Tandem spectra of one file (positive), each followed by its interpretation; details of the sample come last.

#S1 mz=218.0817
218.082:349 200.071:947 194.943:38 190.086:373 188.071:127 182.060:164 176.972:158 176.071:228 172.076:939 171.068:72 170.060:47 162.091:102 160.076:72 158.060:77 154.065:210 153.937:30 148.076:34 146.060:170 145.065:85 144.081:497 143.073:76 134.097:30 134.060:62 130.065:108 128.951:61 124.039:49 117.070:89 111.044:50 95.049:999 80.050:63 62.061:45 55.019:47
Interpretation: Fragments: 200.071 C12H10NO2+, 172.076 C11H10NO+, 95.049 C6H7O+. Ion formula C12H12NO3+; adduct and structure open. Retention 4.5 min.

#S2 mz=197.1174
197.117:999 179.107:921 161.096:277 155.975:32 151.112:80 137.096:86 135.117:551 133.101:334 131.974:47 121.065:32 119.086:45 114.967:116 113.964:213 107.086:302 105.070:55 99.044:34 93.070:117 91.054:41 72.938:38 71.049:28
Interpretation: Main product ions: 179.107 C11H15O2+, 161.096 C11H13O+, 135.117 C10H15+, 133.101 C10H13+, 107.086 C8H11+, 93.070 C7H9+. Loliolide, C11H16O3, [M+H]+, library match (level 2). SMILES CC1(C)CC(O)CC2(C)OC(=O)C=C12. Belongs to Organoheterocyclic compounds / Benzofurans. Retention 5.2 min.

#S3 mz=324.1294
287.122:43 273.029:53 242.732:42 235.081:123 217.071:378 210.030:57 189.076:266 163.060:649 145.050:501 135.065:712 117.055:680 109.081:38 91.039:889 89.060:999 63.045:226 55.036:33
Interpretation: Main product ions: 163.060 C6H11O5+, 145.050 C6H9O4+, 135.065 C5H11O4+, 117.055 C5H9O3+, 91.039 C3H7O3+, 89.060 C4H9O2+. Ion formula C12H22NO9+; adduct and structure open. Class: Carboxylic acids and derivatives. Retention 5.5 min.

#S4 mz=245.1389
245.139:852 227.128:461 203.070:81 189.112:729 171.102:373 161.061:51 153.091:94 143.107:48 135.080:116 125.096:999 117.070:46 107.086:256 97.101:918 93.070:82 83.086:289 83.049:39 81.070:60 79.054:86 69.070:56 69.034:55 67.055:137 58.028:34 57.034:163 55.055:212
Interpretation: Assigned ions: 125.096 C8H13O+, 97.101 C7H13+. Ion formula C12H21O5+; adduct and structure open. Retention 5.6 min.

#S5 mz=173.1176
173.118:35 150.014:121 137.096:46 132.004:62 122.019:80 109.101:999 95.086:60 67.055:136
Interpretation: C9H17O3+; most likely C9H16O3 as [M+H]+. No structure assigned. Retention 5.6 min.
Ranked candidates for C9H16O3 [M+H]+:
- FA 9:1+1O, O=CCCCCCCCC(=O)O, p=11%
- 8-oxo-nonanoic acid, CC(=O)CCCCCCC(=O)O, p=9%
- not listed, p=80%

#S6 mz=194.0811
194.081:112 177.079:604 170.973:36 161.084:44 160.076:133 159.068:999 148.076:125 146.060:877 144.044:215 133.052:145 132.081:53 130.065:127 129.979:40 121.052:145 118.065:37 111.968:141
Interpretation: Peaks explained: 148.076 C9H10NO+, 146.060 C9H8NO+, 144.044 C9H6NO+, 132.081 C9H10N+, 130.065 C9H8N+. C10H12NO3+; most likely C10H11NO3 as [M+H]+. No structure assigned. Retention 5.7 min.

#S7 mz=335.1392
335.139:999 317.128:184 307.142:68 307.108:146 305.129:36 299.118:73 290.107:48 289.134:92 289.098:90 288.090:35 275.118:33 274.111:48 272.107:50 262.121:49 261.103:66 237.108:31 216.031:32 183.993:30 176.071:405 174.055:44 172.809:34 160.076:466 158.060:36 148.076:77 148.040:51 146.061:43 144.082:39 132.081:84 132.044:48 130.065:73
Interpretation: Main product ions: 317.128 C20H17N2O2+, 307.108 C18H15N2O3+, 176.071 C10H10NO2+, 160.076 C10H10NO+. C20H19N2O3+; most likely C20H18N2O3 as [M+H]+. No structure assigned. Retention 5.7 min.

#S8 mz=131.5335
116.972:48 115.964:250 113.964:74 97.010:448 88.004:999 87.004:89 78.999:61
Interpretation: No confident match or formula. Retention 5.8 min.

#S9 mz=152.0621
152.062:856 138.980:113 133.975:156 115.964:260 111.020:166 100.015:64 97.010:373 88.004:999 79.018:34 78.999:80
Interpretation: Not annotated. Retention 5.8 min.

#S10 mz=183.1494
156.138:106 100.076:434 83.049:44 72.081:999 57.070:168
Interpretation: Fragment formulas: 156.138 C9H18NO+, 100.076 C5H10NO+, 83.049 C5H7O+, 72.081 C4H10N+, 57.070 C4H9+. Ion formula C10H19N2O+; adduct and structure open. Retention 5.8 min.

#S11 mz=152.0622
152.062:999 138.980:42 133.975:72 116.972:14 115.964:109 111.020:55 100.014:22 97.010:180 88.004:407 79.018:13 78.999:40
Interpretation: No confident match or formula. Retention 5.9 min.

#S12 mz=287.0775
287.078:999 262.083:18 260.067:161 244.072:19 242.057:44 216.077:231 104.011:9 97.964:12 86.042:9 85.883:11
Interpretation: C13H11N4O4+; most likely C13H10N4O4 as [M+H]+. No structure assigned. Class: Pteridines and derivatives. Retention 5.9 min.

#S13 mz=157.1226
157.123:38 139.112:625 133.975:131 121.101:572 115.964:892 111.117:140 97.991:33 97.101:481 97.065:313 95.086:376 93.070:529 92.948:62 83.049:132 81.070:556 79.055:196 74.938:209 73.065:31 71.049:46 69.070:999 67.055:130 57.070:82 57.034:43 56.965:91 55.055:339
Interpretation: Peaks explained: 139.112 C9H15O+, 121.101 C9H13+, 97.101 C7H13+, 93.070 C7H9+, 81.070 C6H9+, 69.070 C5H9+. C9H17O2+; most likely C9H16O2 as [M+H]+. No structure assigned. Retention 5.9 min.
Ranked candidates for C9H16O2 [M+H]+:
- Delta-nonalactone, CCCCC1CCCC(=O)O1, p=10%
- Allyl hexanoate, C=CCOC(=O)CCCCC, p=8%
- Hept-trans-2-en-1-yl acetate, CCCCC=CCOC(C)=O, p=6%
- 8-ethyloxocan-2-one, CCC1CCCCCC(=O)O1, p=6%
- -Nonanolactone, CCCCCC1CCC(=O)O1, p=5%
- not listed, p=65%

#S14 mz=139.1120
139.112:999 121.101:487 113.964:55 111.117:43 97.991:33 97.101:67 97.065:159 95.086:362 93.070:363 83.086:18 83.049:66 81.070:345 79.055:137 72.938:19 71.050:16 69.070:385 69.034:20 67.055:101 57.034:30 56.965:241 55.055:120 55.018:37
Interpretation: Main product ions: 121.101 C9H13+, 69.070 C5H9+. Ion formula C9H15O+; adduct and structure open. Co-elutes with S13, which gives this ion as a fragment: possibly formed in the source. Retention 5.9 min.

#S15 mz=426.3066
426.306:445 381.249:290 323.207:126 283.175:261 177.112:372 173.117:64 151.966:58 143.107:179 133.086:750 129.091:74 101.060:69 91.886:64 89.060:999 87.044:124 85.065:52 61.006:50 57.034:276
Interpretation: Peaks explained: 133.086 C6H13O3+, 89.060 C4H9O2+. Ion formula probably C20H44NO8+. Retention 6.1 min.

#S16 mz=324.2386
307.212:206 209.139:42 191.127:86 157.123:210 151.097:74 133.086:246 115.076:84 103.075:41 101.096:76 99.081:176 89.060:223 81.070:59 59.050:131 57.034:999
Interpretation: Peaks explained: 133.086 C6H13O3+, 89.060 C4H9O2+, 57.034 C3H5O+. C15H34NO6+; most likely C15H30O6 as [M+NH4]+. No structure assigned. Class: Organooxygen compounds. Retention 6.3 min.
Ranked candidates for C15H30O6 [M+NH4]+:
- C=CCOCC(C)OCC(C)OCCOCCOCCO (in silico), p=14%
- not listed, p=86%

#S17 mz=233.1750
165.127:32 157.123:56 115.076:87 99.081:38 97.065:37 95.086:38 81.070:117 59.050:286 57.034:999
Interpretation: Assigned ions: 59.050 C3H7O+, 57.034 C3H5O+. Ion formula C12H25O4+; adduct and structure open. Retention 6.4 min.
Ranked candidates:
- C=CCOCC(C)OCC(C)OCC(C)O as [M+H]+, p=5%
- Tetrapropylene glycol, CC(O)COC(C)COC(C)COC(C)CO as [M+H-H2O]+, p=5%
- not listed, p=90%

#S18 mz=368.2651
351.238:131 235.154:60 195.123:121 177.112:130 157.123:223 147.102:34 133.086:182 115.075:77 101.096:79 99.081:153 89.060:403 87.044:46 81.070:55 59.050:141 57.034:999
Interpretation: C17H38NO7+; most likely C17H34O7 as [M+NH4]+. No structure assigned. Class: Organooxygen compounds. Retention 6.6 min.
Ranked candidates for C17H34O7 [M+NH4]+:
- C=CCOCC(C)OCC(C)OCCOCCOCCOCCO (in silico), p=18%
- not listed, p=82%

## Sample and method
MS platform: Q Exactive
This injection: method: reverse phase C18, positive ESI, Q Exactive; extract: methanol-water 1:1; material: Buns
Title: Burger ingredients common human diet
